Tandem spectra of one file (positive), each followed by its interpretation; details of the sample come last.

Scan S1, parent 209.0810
91.0544 483 C7H7+
103.0547 317 C8H7+
106.0420 235 C7H6O+•
118.0419 365 C8H6O+•
119.0486 335 C8H7O+ (C3H6O3 lost)
121.0640 378
129.0206 583
131.0493 229 C9H7O+ (C2H6O3 lost)
133.0293 326 C8H5O2+ (C3H8O2 lost)
134.0363 619 C8H6O2+•
138.0270 513
147.0443 999 C9H7O2+ (C2H6O2 lost)
148.0515 482 C9H8O2+•
149.0602 681 C9H9O2+ (C2H4O2 lost)
151.0384 229 C8H7O3+ (C3H6O lost)
176.0469 247 C10H8O3+•
177.0549 275 C10H9O3+ (CH4O lost)
193.0356 330
ID: Ion formula C11H13O4+; adduct and structure open. Confidence 1.00. RT 236 s.
Structure candidates for C11H12O4 [M+H]+, most likely first: Sinapaldehyde, COc1cc(C=CC=O)cc(OC)c1O 14% | something else 86%

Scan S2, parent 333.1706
131.0490 225 C9H7O+
135.0447 674 C8H7O2+
147.0448 380 C9H7O2+
149.0599 429 C9H9O2+
163.0389 456 C9H7O3+
167.0701 181 C9H11O3+
175.0756 551 C11H11O2+
187.0763 999 C12H11O2+
199.0768 216
201.0918 822 C13H13O2+
213.0935 242
215.0706 783 C13H11O3+
227.0719 196
229.0887 243
247.0958 623
255.1373 651
283.1338 213 C18H19O3+ (CH6O2 lost)
315.1575 237
ID: Tentative composition C19H25O5+. Confidence 0.61. RT 244 s.

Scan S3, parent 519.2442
109.1016 319 C8H13+
119.0865 111 C9H11+
121.1034 68
123.0819 61
133.1003 79
135.1169 515 C10H15+
136.1210 96
137.0965 134 C9H13O+
149.1337 56 C11H17+
151.1126 71 C10H15O+
151.1487 100 C11H19+
165.1640 52 C12H21+
175.1486 315 C13H19+
176.1535 46
193.1590 612 C13H21O+
194.1622 109
211.1698 999 C13H23O2+
212.1746 105
ID: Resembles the [M+H]+ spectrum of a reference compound (CC1=CC(=O)CC(C)(C)C1CCC(C)OC1OC(COC2OCC(O)C(O)C2O)C(O)C(O)C1O, m/z 505.2643); the precursor differs by +O -H2. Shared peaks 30, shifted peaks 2. So [M+H]+ of C24H38O12. Probably CH2 oxidized to a carbonyl; the site is not known. RT 245 s.

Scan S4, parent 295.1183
103.0545 93 C8H7+
105.0698 60 C8H9+
115.0547 181 C9H7+
133.0650 574 C9H9O+
134.0682 56
147.0446 999 C9H7O2+
148.0475 105
ID: Ion formula C15H19O6+; adduct and structure open. Confidence 1.00. RT 248 s.

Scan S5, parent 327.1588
105.0693 47 C8H9+
107.0485 75 C7H7O+
119.0503 42 C8H7O+
121.0655 42 C8H9O+
131.0496 194 C9H7O+
133.0656 202 C9H9O+
135.0814 114 C9H11O+
137.0596 999 C8H9O2+
138.0620 94
145.0656 144 C10H9O+
147.0451 65 C9H7O2+
151.0769 88
157.0637 62
163.0757 382 C10H11O2+
175.0744 46
189.0928 50
235.1108 63
245.1022 44
ID: Ion formula C20H23O4+; adduct and structure open. Confidence 1.00. RT 253 s.
Structure candidates, most likely first: Secoisolariciresinol, COc1cc(CC(CO)C(CO)Cc2ccc(O)c(OC)c2)ccc1O as [M+H-2H2O]+ 30% | COc1ccc2c(c1)CC(C1COc3ccc(OC)cc3C1)CO2 as [M+H]+ 3% | something else 67%

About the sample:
Source given for the study: food metagenome
Instrument: maXis
Method: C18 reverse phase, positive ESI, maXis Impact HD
Extract: ethanol-water
Material: food
Data set: GFOP - Food - Plate1-26;28
